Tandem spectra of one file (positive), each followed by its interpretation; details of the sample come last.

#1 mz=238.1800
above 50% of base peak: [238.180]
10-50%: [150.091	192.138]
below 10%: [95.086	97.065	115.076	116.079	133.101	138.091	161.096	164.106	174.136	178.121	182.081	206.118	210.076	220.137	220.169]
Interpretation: The ion is C14H24NO2+. (p = 0.99). Observed at 8.0 min.
Fragment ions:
150.091 C9H12NO+ (loss of C5H12O)
192.138 C12H18NO+ (loss of C2H6O)
238.180 precursor

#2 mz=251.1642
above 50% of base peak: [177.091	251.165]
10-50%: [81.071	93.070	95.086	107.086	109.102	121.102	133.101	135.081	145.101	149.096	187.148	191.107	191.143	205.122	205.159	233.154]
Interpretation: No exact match. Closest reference: artemisinin, CC1CCC2C(C)C(=O)OC3OC4(C)CCC1C32OO4 ([M+H-H2O]+ 265.1434), shifted by -13.9793 (+H2 -O). That gives C15H23O3+. The scaffold is a hypothesis. Observed at 7.7 min.
Fragment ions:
81.071 C6H9+ (loss of C9H14O3)
93.070 C7H9+ (loss of C8H14O3)
95.086 C7H11+ (loss of C8H12O3)
107.086 C8H11+ (loss of C7H12O3)
109.102 C8H13+ (loss of C7H10O3)
135.081 C9H11O+ (loss of C6H12O2)
149.096 C10H13O+ (loss of C5H10O2)
177.091 C11H13O2+ (loss of C4H10O)
187.148 C14H19+ (loss of CH2O2 + H2O)
191.107 C12H15O2+ (loss of C3H8O)
191.143 C13H19O+ (loss of C2H4O2)
205.122 C13H17O2+ (loss of C2H6O)
205.159 C14H21O+ (loss of CH2O2)
233.154 C15H21O2+ (loss of H2O)
251.165 precursor

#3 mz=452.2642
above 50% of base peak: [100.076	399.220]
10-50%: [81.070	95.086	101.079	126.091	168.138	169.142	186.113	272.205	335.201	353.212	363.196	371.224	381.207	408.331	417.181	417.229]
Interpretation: The ion is C24H38NO7+. (p = 0.93). Observed at 7.7 min.
Fragment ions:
81.070 C6H9+
95.086 C7H11+
168.138 C10H18NO+
186.113 C9H16NO3+
353.212 C23H29O3+ (loss of CH9NO4)
371.224 C23H31O4+ (loss of CH7NO3)
381.207 C24H29O4+ (loss of H9NO3)
417.229 C24H33O6+ (loss of H2O + NH3)

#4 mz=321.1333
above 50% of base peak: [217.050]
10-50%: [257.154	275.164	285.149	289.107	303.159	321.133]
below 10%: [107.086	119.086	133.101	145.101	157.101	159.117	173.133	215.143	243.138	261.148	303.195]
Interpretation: C17H21O6+; most likely C17H20O6 as [M+H]+. No structure assigned. (p = 0.95). Observed at 7.7 min.
Fragment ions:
107.086 C8H11+
119.086 C9H11+
157.101 C12H13+ (loss of C5H8O6)
159.117 C12H15+ (loss of C5H6O6)
173.133 C13H17+ (loss of C4H4O6)
215.143 C15H19O+ (loss of C2H2O5)
217.050 C12H9O4+ (loss of C5H12O2)
289.107 C16H17O5+ (loss of CH4O)
321.133 precursor

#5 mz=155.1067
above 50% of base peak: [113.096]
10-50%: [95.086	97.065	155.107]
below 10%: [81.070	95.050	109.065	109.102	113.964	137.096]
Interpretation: The ion is C9H15O2+. (p = 1.00). Observed at 7.9 min.
Fragment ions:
95.086 C7H11+ (loss of C2H4O2)
97.065 C6H9O+ (loss of C3H6O)
109.102 C8H13+ (loss of CH2O2)
113.096 C7H13O+ (loss of C2H2O)
155.107 precursor

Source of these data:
Source given for the study: environmental samples
Acquired on: Q Exactive
Study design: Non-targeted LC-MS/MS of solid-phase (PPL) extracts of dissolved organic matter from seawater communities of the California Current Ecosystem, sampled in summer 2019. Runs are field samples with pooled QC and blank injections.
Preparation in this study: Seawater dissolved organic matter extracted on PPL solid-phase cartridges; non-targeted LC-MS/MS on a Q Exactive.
Extract: PPL solid-phase extraction
Material: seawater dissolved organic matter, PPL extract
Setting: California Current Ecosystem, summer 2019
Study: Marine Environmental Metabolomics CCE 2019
